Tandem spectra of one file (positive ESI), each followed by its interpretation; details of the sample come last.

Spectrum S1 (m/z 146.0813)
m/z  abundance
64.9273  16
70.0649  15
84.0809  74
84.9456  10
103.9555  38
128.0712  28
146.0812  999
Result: Likely formula C6H11NO3 ([M+H]+, ion C6H12NO3+).
Annotated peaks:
m/z 146.0812 precursor
m/z 128.0712 C6H10NO2+ (H2O lost)
m/z 84.0809 C5H10N+ (CH2O3 lost)
m/z 70.0649 C4H8N+ (C2H4O3 lost)

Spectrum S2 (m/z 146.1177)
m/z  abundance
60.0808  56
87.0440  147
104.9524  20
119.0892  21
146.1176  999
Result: Composition C7H16NO2+; not identified further.
Annotated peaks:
m/z 146.1176 precursor
m/z 87.0440 C4H7O2+ (C3H9N lost)
m/z 60.0808 C3H10N+ (C4H6O2 lost)

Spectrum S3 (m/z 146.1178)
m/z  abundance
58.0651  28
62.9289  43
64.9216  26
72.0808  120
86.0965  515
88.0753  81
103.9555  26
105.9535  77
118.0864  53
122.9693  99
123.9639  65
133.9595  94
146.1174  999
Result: Composition C7H16NO2+; not identified further. Likely class: Carboxylic acids and derivatives.
Annotated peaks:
m/z 146.1174 precursor
m/z 118.0864 C5H12NO2+ (C2H4 lost)
m/z 88.0753 C4H10NO+ (C3H6O lost)
m/z 86.0965 C5H12N+ (C2H4O2 lost)
m/z 72.0808 C4H10N+ (C3H6O2 lost)
m/z 58.0651 C3H8N+ (C4H8O2 lost)

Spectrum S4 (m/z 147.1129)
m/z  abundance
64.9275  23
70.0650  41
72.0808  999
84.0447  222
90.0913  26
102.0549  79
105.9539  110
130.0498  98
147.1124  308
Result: Composition C6H15N2O2+; not identified further. Likely class: Carboxylic acids and derivatives.
Annotated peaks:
m/z 147.1124 precursor
m/z 102.0549 C4H8NO2+ (C2H7N lost)
m/z 84.0447 C4H6NO+ (C2H9NO lost)
m/z 72.0808 C4H10N+ (C2H5NO2 lost)
m/z 70.0650 C4H8N+ (C2H7NO2 lost)

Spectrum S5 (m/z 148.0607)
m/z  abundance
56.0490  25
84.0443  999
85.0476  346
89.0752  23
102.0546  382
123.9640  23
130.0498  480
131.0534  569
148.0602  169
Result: [M+H]+ of glutamic acid (C5H9NO4); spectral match. NC(CCC(=O)O)C(=O)O. Compound class: Organic acids and derivatives / Carboxylic acids and derivatives. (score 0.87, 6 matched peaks).
Annotated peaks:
m/z 148.0602 precursor
m/z 130.0498 C5H8NO3+ (H2O lost)
m/z 102.0546 C4H8NO2+ (CH2O2 lost)
m/z 84.0443 C4H6NO+ (CH2O2 + H2O lost)
m/z 56.0490 C3H6N+ (C2H4O4 lost)

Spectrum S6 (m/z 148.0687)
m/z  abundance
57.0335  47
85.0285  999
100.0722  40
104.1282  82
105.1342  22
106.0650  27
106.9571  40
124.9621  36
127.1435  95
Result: No annotation.

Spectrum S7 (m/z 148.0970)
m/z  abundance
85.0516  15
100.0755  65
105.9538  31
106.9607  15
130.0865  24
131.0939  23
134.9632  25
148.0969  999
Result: Composition C6H14NO3+; not identified further.
Annotated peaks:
m/z 148.0969 precursor
m/z 130.0865 C6H12NO2+ (H2O lost)
m/z 100.0755 C5H10NO+ (CH4O2 lost)

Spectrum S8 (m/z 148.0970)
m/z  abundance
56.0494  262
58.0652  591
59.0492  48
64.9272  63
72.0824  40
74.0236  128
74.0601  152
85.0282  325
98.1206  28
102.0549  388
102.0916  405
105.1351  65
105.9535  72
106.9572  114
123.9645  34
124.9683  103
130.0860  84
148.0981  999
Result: Composition C6H14NO3+; not identified further. Likely class: Carboxylic acids and derivatives.
Annotated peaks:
m/z 148.0981 precursor
m/z 130.0860 C6H12NO2+ (H2O lost)
m/z 102.0916 C5H12NO+ (CH2O2 lost)
m/z 102.0549 C4H8NO2+ (C2H6O lost)
m/z 85.0282 C4H5O2+ (C2H9NO lost)
m/z 74.0601 C3H8NO+ (C3H6O2 lost)
m/z 74.0236 C2H4NO2+ (C4H10O lost)
m/z 59.0492 C3H7O+ (C3H7NO2 lost)
m/z 58.0652 C3H8N+ (C3H6O3 lost)
m/z 56.0494 C3H6N+ (C3H8O3 lost)
